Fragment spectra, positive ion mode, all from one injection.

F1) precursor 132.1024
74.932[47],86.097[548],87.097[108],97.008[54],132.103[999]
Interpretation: Ion C6H14NO2+, likely [M+H]+ of C6H13NO2; structure open. tR 530 s.
Possible structures for C6H13NO2 [M+H]+ (probability): Leucine, CC(C)CC(N)C(=O)O 0.30; none of these 0.70
Peak formulas, by exact mass: 132.103: C6H14NO2+ precursor; 86.097: C5H12N+ (loss of CH2O2)

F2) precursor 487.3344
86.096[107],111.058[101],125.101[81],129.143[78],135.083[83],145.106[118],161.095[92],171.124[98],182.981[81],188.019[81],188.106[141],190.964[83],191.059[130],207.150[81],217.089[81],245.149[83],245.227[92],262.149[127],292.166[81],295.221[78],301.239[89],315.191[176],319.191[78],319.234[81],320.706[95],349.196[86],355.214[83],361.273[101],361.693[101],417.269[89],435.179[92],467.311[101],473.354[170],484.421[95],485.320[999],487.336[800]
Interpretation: Unknown. tR 540 s.

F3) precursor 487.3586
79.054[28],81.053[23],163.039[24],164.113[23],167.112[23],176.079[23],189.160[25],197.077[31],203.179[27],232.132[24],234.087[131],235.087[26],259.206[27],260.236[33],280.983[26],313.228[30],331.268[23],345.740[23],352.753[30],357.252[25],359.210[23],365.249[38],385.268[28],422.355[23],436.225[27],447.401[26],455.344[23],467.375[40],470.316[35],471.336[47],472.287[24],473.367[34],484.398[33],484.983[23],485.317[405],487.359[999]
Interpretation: No confident match or formula. tR 544 s.

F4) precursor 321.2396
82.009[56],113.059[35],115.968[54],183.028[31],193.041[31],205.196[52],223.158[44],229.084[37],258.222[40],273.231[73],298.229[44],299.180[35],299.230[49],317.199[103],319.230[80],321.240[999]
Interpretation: No annotation. tR 576 s.

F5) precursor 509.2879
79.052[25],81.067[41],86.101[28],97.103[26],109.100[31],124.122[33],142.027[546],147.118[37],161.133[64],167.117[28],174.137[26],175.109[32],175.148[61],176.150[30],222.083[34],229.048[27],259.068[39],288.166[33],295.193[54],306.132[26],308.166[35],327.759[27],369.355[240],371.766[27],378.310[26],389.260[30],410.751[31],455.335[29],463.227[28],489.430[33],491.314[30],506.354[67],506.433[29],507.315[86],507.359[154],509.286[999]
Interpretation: Composition C29H42NaO6+; not identified further. This ion alone may not settle the call. tR 576 s.
Peak formulas, by exact mass: 509.286: C29H42NaO6+ precursor; 295.193: C17H27O4+; 175.148: C13H19+; 175.109: C10H16NaO+; 161.133: C12H17+; 147.118: C11H15+; 97.103: C7H13+

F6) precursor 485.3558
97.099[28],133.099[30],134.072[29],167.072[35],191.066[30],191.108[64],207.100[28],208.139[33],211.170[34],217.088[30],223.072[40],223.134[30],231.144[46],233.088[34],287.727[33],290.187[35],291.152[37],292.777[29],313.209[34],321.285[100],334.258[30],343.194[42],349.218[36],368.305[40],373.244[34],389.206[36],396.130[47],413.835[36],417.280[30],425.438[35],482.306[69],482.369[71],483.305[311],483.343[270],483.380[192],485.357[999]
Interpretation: Unassigned. tR 583 s.

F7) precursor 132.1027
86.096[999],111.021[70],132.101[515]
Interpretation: Ion C6H14NO2+, likely [M+H]+ of C6H13NO2; structure open. Likely class: Carboxylic acids and derivatives. tR 596 s.
Possible structures for C6H13NO2 [M+H]+ (probability): Isoleucine, CCC(C)C(N)C(=O)O 0.30; Leucine, CC(C)CC(N)C(=O)O 0.05; none of these 0.65
Peak formulas, by exact mass: 132.101: C6H14NO2+ precursor; 86.096: C5H12N+ (loss of CH2O2)

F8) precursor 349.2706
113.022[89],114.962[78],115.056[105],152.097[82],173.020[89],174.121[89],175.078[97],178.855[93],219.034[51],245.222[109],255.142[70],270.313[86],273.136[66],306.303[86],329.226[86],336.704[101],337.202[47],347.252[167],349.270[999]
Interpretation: Unassigned. tR 596 s.

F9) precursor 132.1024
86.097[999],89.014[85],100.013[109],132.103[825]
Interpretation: Ion C6H14NO2+, likely [M+H]+ of C6H13NO2; structure open. tR 597 s.
Possible structures for C6H13NO2 [M+H]+ (probability): Isoleucine, CCC(C)C(N)C(=O)O 0.30; Leucine, CC(C)CC(N)C(=O)O 0.04; none of these 0.66
Peak formulas, by exact mass: 132.103: C6H14NO2+ precursor; 86.097: C5H12N+ (loss of CH2O2)

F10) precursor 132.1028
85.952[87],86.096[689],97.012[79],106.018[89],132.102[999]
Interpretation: Ion C6H14NO2+, likely [M+H]+ of C6H13NO2; structure open. Likely class: Carboxylic acids and derivatives. tR 598 s.
Possible structures for C6H13NO2 [M+H]+ (probability): Leucine, CC(C)CC(N)C(=O)O 0.36; Isoleucine, CCC(C)C(N)C(=O)O 0.03; none of these 0.61
Peak formulas, by exact mass: 132.102: C6H14NO2+ precursor; 86.096: C5H12N+ (loss of CH2O2)

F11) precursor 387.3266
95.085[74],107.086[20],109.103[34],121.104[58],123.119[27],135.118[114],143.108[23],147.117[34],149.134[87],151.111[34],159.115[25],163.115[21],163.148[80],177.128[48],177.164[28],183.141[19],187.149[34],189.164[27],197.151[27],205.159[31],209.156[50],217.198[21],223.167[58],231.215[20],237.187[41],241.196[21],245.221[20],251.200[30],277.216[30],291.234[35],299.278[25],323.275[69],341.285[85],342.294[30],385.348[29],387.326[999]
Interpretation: Best ion formula, uncertain: C26H43O2+. Likely class: Steroids and steroid derivatives. tR 616 s.
Possible structures (probability): CCOC(=O)CCC(C)C1CCC2C3CCC4CC(O)CCC4(C)C3CCC12C as [M+H-H2O]+ 0.15; CCOC(=O)CCC(C)C1CCC2C3CC=C4CCCCC4(C)C3CCC12C as [M+H]+ 0.13; none of these 0.72
Peak formulas, by exact mass: 387.326: C26H43O2+ precursor; 341.285: C24H37O+ (loss of C2H6O); 323.275: C24H35+ (loss of C2H8O2); 299.278: C22H35+ (loss of C4H8O2); 291.234: C19H31O2+ (loss of C7H12); 277.216: C18H29O2+ (loss of C8H14); 251.200: C16H27O2+ (loss of C10H16); 241.196: C18H25+ (loss of C8H18O2); 237.187: C15H25O2+ (loss of C11H18); 217.198: C16H25+ (loss of C10H18O2); 209.156: C13H21O2+ (loss of C13H22); 205.159: C14H21O+ (loss of C12H22O); 189.164: C14H21+ (loss of C12H22O2); 187.149: C14H19+; 177.164: C13H21+; 177.128: C12H17O+; 163.148: C12H19+; 151.111: C10H15O+; 149.134: C11H17+; 147.117: C11H15+; 143.108: C8H15O2+; 135.118: C10H15+; 123.119: C9H15+; 109.103: C8H13+; 107.086: C8H11+; 95.085: C7H11+

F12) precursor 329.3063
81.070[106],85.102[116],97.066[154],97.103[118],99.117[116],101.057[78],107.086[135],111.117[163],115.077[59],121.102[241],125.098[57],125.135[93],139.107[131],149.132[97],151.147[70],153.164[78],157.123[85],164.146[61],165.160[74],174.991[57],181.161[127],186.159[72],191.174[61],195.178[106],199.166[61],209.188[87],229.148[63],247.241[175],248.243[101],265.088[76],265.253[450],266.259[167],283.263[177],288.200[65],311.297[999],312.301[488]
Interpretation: Ion C20H41O3+, likely [M+H]+ of C20H40O3; structure open. tR 617 s.
Possible structures for C20H40O3 [M+H]+ (probability): ethyl 12-hydroxyoctadecanoate, CCCCCCC(O)CCCCCCCCCCC(=O)OCC 0.16; ethyl 9-hydroxyoctadecanoate, CCCCCCCCCC(O)CCCCCCCC(=O)OCC 0.04; ethyl 3-hydroxyoctadecanoate, CCCCCCCCCCCCCCCC(O)CC(=O)OCC 0.03; ethyl 10-hydroxyoctadecanoate, CCCCCCCCC(O)CCCCCCCCC(=O)OCC 0.03; none of these 0.74
Peak formulas, by exact mass: 311.297: C20H39O2+ (loss of H2O); 283.263: C18H35O2+ (loss of C2H6O); 265.253: C18H33O+ (loss of C2H8O2); 247.241: C18H31+ (loss of C2H10O3); 157.123: C9H17O2+ (loss of C11H24O); 153.164: C11H21+ (loss of C9H20O3); 151.147: C11H19+ (loss of C9H22O3); 149.132: C11H17+ (loss of C9H24O3); 125.098: C8H13O+; 121.102: C9H13+; 115.077: C6H11O2+; 111.117: C8H15+; 107.086: C8H11+; 99.117: C7H15+; 97.103: C7H13+; 97.066: C6H9O+; 85.102: C6H13+; 81.070: C6H9+

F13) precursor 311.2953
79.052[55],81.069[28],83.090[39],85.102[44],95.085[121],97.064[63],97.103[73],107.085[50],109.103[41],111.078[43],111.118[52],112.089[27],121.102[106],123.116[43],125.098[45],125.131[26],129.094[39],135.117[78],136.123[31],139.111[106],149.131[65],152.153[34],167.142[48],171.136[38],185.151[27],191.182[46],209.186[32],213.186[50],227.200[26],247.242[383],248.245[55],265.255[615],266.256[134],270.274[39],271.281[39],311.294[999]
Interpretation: Ion C20H39O2+, likely [M+H]+ of C20H38O2; structure open. tR 618 s.
Peak formulas, by exact mass: 265.255: C18H33O+ (loss of C2H6O); 247.242: C18H31+ (loss of C2H8O2); 227.200: C14H27O2+ (loss of C6H12); 213.186: C13H25O2+ (loss of C7H14); 167.142: C11H19O+ (loss of C9H20O); 139.111: C9H15O+ (loss of C11H24O); 135.117: C10H15+ (loss of C10H24O2); 125.098: C8H13O+ (loss of C12H26O); 123.116: C9H15+ (loss of C11H24O2); 121.102: C9H13+ (loss of C11H26O2); 111.118: C8H15+; 107.085: C8H11+; 97.103: C7H13+; 97.064: C6H9O+; 95.085: C7H11+; 85.102: C6H13+; 81.069: C6H9+

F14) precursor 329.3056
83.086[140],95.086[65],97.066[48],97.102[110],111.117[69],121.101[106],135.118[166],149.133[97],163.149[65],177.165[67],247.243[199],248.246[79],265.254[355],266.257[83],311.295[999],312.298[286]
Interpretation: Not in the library, but it fragments like Methyl 12-hydroxyoctadecanoate (CCCCCCC(O)CCCCCCCCCCC(=O)OC) offset by +14.0157 = +CH2. 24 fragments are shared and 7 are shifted. That gives C20H40O3 ([M+H]+). The scaffold is a hypothesis. tR 619 s.
Peak formulas, by exact mass: 311.295: C20H39O2+ (loss of H2O); 265.254: C18H33O+ (loss of C2H8O2); 247.243: C18H31+ (loss of C2H10O3); 177.165: C13H21+ (loss of C7H20O3); 163.149: C12H19+ (loss of C8H22O3); 149.133: C11H17+ (loss of C9H24O3); 135.118: C10H15+ (loss of C10H26O3); 121.101: C9H13+; 111.117: C8H15+; 97.102: C7H13+; 97.066: C6H9O+; 95.086: C7H11+; 83.086: C6H11+

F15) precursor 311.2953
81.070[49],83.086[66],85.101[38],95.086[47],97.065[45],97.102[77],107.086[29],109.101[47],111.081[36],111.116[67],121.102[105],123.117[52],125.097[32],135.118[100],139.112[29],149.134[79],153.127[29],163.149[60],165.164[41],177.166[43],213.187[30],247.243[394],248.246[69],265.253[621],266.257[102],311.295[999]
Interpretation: FA 18:1 ethyl ester, C20H38O2, [M+H]+ (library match). Co-elutes with F12, which gives this ion as a fragment: possibly formed in the source. tR 620 s.
Peak formulas, by exact mass: 311.295: C20H39O2+ precursor; 265.253: C18H33O+ (loss of C2H6O); 247.243: C18H31+ (loss of C2H8O2); 213.187: C13H25O2+ (loss of C7H14); 165.164: C12H21+ (loss of C8H18O2); 163.149: C12H19+ (loss of C8H20O2); 153.127: C10H17O+ (loss of C10H22O); 149.134: C11H17+ (loss of C9H22O2); 139.112: C9H15O+ (loss of C11H24O); 135.118: C10H15+ (loss of C10H24O2); 125.097: C8H13O+ (loss of C12H26O); 123.117: C9H15+ (loss of C11H24O2); 121.102: C9H13+ (loss of C11H26O2); 111.116: C8H15+; 111.081: C7H11O+; 109.101: C8H13+; 107.086: C8H11+; 97.102: C7H13+; 97.065: C6H9O+; 95.086: C7H11+; 85.101: C6H13+; 83.086: C6H11+; 81.070: C6H9+

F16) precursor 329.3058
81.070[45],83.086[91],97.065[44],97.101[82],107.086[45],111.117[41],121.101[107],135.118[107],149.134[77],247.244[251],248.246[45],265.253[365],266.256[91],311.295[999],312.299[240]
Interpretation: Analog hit: Methyl 12-hydroxyoctadecanoate | CCCCCCC(O)CCCCCCCCCCC(=O)OC | [M+H]+ | delta +14.0157 | +CH2. (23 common, 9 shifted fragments) So [M+H]+ of C20H40O3. Suggests one more CH2 (methylated form or homolog). The formula is firmer than the structure. tR 620 s.
Peak formulas, by exact mass: 311.295: C20H39O2+ (loss of H2O); 265.253: C18H33O+ (loss of C2H8O2); 247.244: C18H31+ (loss of C2H10O3); 149.134: C11H17+ (loss of C9H24O3); 135.118: C10H15+ (loss of C10H26O3); 121.101: C9H13+; 111.117: C8H15+; 107.086: C8H11+; 97.101: C7H13+; 97.065: C6H9O+; 83.086: C6H11+; 81.070: C6H9+

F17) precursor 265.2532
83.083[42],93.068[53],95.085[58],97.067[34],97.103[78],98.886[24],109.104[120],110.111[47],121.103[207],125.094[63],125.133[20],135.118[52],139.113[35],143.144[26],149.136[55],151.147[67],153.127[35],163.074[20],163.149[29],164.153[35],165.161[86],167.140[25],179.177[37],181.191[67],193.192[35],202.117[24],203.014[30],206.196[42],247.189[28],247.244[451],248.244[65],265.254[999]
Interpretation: Composition C18H33O+; not identified further. May be an in-source fragment. tR 620 s.
Peak formulas, by exact mass: 265.254: C18H33O+ precursor; 247.244: C18H31+ (loss of H2O); 163.149: C12H19+ (loss of C6H14O); 153.127: C10H17O+ (loss of C8H16); 151.147: C11H19+ (loss of C7H14O); 143.144: C9H19O+ (loss of C9H14); 139.113: C9H15O+ (loss of C9H18); 135.118: C10H15+ (loss of C8H18O); 125.133: C9H17+ (loss of C9H16O); 121.103: C9H13+ (loss of C9H20O); 97.103: C7H13+ (loss of C11H20O); 95.085: C7H11+ (loss of C11H22O)

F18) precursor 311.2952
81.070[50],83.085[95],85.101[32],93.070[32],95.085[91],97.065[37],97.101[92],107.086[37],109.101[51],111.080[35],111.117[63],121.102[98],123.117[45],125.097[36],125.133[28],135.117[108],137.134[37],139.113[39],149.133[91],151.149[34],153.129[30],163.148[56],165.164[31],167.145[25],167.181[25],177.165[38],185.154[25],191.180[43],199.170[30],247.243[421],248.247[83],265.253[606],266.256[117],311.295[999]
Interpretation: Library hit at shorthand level: FA 18:1 ethyl ester | C20H38O2 | [M+H]+. May be an in-source fragment of F12. tR 621 s.
Peak formulas, by exact mass: 311.295: C20H39O2+ precursor; 265.253: C18H33O+ (loss of C2H6O); 247.243: C18H31+ (loss of C2H8O2); 199.170: C12H23O2+ (loss of C8H16); 185.154: C11H21O2+ (loss of C9H18); 167.181: C12H23+ (loss of C8H16O2); 167.145: C11H19O+ (loss of C9H20O); 165.164: C12H21+ (loss of C8H18O2); 163.148: C12H19+ (loss of C8H20O2); 153.129: C10H17O+ (loss of C10H22O); 151.149: C11H19+ (loss of C9H20O2); 149.133: C11H17+ (loss of C9H22O2); 139.113: C9H15O+ (loss of C11H24O); 137.134: C10H17+ (loss of C10H22O2); 135.117: C10H15+ (loss of C10H24O2); 125.133: C9H17+ (loss of C11H22O2); 125.097: C8H13O+ (loss of C12H26O); 123.117: C9H15+ (loss of C11H24O2); 121.102: C9H13+ (loss of C11H26O2); 111.117: C8H15+; 111.080: C7H11O+; 109.101: C8H13+; 107.086: C8H11+; 97.101: C7H13+; 97.065: C6H9O+; 95.085: C7H11+; 93.070: C7H9+; 85.101: C6H13+; 83.085: C6H11+; 81.070: C6H9+

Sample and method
Species: Mus musculus
Mass spectrometer: maXis
Time: 6 months
Antibiotics: none
Health: FVB NASH driven HCC, CD8ko
Genotype: Cd8a knockout
Extract: ethanol-water (9:1)
Material: feces
Treatment: high-fat diet
Strain: B6
Method: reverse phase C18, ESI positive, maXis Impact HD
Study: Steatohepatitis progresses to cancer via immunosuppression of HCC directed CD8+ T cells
